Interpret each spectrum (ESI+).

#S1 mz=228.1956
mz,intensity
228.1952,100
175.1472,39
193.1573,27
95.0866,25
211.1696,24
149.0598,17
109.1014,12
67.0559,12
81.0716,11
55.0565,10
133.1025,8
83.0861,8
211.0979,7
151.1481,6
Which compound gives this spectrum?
Composition C13H26NO2+; not identified further. Elutes at 0.5 min.
Annotated peaks: 83.0861 C6H11+; 95.0866 C7H11+; 109.1014 C8H13+; 151.1481 C11H19+; 175.1472 C13H19+; 193.1573 C13H21O+; 211.1696 C13H23O2+; 228.1952 C13H26NO2+ (precursor)

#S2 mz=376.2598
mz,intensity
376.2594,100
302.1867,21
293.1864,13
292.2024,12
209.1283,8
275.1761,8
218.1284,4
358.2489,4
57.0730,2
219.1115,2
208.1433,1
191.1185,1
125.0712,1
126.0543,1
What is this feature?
Composition C21H34N3O3+; not identified further. Class: Benzene and substituted derivatives. Elutes at 0.7 min.
Annotated peaks: 125.0712 C6H9N2O+; 126.0543 C6H8NO2+; 191.1185 C11H15N2O+; 208.1433 C11H18N3O+; 209.1283 C11H17N2O2+; 218.1284 C12H16N3O+; 219.1115 C12H15N2O2+; 275.1761 C16H23N2O2+; 292.2024 C16H26N3O2+; 293.1864 C16H25N2O3+; 302.1867 C17H24N3O2+; 358.2489 C21H32N3O2+; 376.2594 C21H34N3O3+ (precursor)

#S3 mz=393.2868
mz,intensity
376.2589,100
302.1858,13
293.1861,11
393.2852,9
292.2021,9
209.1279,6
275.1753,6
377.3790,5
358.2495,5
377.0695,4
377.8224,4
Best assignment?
Composition C21H37N4O3+; not identified further. Elutes at 0.7 min.
Annotated peaks: 209.1279 C11H17N2O2+; 275.1753 C16H23N2O2+; 292.2021 C16H26N3O2+; 293.1861 C16H25N2O3+; 302.1858 C19H26O3+•; 358.2495 C21H32N3O2+; 376.2589 C21H34N3O3+; 393.2852 C21H37N4O3+ (precursor)

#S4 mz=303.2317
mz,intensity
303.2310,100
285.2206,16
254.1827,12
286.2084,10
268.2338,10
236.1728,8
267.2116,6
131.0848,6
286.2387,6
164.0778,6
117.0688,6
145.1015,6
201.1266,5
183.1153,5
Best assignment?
Composition C20H31O2+; not identified further. Elutes at 0.8 min.
Annotated peaks: 117.0688 C9H9+; 131.0848 C10H11+; 145.1015 C11H13+; 201.1266 C14H17O+; 267.2116 C20H27+; 285.2206 C20H29O+; 303.2310 C20H31O2+ (precursor)

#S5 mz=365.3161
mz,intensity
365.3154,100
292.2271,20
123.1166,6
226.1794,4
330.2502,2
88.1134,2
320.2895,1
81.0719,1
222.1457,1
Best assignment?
Ion C22H41N2O2+, likely [M+H]+ of C22H40N2O2; structure open. Elutes at 0.8 min.
Annotated peaks: 123.1166 C9H15+; 226.1794 C13H24NO2+; 292.2271 C18H30NO2+; 365.3154 C22H41N2O2+ (precursor)
Ranked candidates for C22H40N2O2 [M+H]+: CCC(C)(CC)C1C(=O)N(C2CC(C)(C)NC(C)(C)C2)C(=O)C1C(C)C 0.06; CCCCCCCCCC1CC(=O)N(C2CC(C)(C)NC(C)(C)C2)C1=O (in silico) 0.04; none of these 0.90

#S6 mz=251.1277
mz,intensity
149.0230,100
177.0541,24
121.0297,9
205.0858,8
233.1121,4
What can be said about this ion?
Ion C14H19O4+, likely [M+H]+ of C14H18O4; structure open. Class: Benzene and substituted derivatives. Elutes at 0.8 min.
Annotated peaks: 149.0230 C8H5O3+; 177.0541 C10H9O3+; 205.0858 C12H13O3+
Ranked candidates for C14H18O4 [M+H]+: 2-O-butyl 1-O-ethyl benzene-1,2-dicarboxylate, CCCCOC(=O)c1ccccc1C(=O)OCC 0.29; none of these 0.71

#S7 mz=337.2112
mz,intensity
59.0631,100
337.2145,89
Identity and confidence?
Unknown. Elutes at 0.9 min.

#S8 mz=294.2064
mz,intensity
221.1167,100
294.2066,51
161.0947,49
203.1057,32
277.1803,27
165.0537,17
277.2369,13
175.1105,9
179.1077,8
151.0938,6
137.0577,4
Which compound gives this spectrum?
Composition C17H28NO3+; not identified further. Elutes at 0.9 min.
Annotated peaks: 165.0537 C9H9O3+; 175.1105 C12H15O+; 179.1077 C11H15O2+; 221.1167 C13H17O3+; 277.1803 C17H25O3+; 294.2066 C17H28NO3+ (precursor)

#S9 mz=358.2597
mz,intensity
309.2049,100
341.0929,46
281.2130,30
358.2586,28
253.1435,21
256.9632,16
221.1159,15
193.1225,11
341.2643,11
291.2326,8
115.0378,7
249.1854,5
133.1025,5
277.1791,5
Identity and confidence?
Not annotated. Elutes at 1.4 min.

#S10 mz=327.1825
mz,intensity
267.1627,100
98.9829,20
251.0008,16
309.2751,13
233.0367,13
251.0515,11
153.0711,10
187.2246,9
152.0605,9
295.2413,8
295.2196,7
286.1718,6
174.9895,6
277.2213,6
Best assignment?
Unknown. Elutes at 1.5 min.

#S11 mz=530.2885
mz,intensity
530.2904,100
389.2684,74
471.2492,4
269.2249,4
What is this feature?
Composition C26H45NO8P+; not identified further. Class: Glycerophospholipids. Elutes at 1.5 min.
Annotated peaks: 269.2249 C20H29+; 389.2684 C24H37O4+; 471.2492 C24H40O7P+; 530.2904 C26H45NO8P+ (precursor)

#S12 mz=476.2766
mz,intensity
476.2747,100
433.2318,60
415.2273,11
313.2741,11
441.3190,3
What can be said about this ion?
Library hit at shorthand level: LPE 16:0 | C21H44NO7P | [M+Na]+. Elutes at 1.7 min.
Annotated peaks: 313.2741 C19H37O3+; 433.2318 C19H39NaO7P+; 476.2747 C21H44NNaO7P+ (precursor)

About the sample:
Species: Mus musculus
Method: QTOF positive mode
Treatment: adipocyte conditioned medium, BSA
Genotype: RAGE knockout
Material: macrophages
Title: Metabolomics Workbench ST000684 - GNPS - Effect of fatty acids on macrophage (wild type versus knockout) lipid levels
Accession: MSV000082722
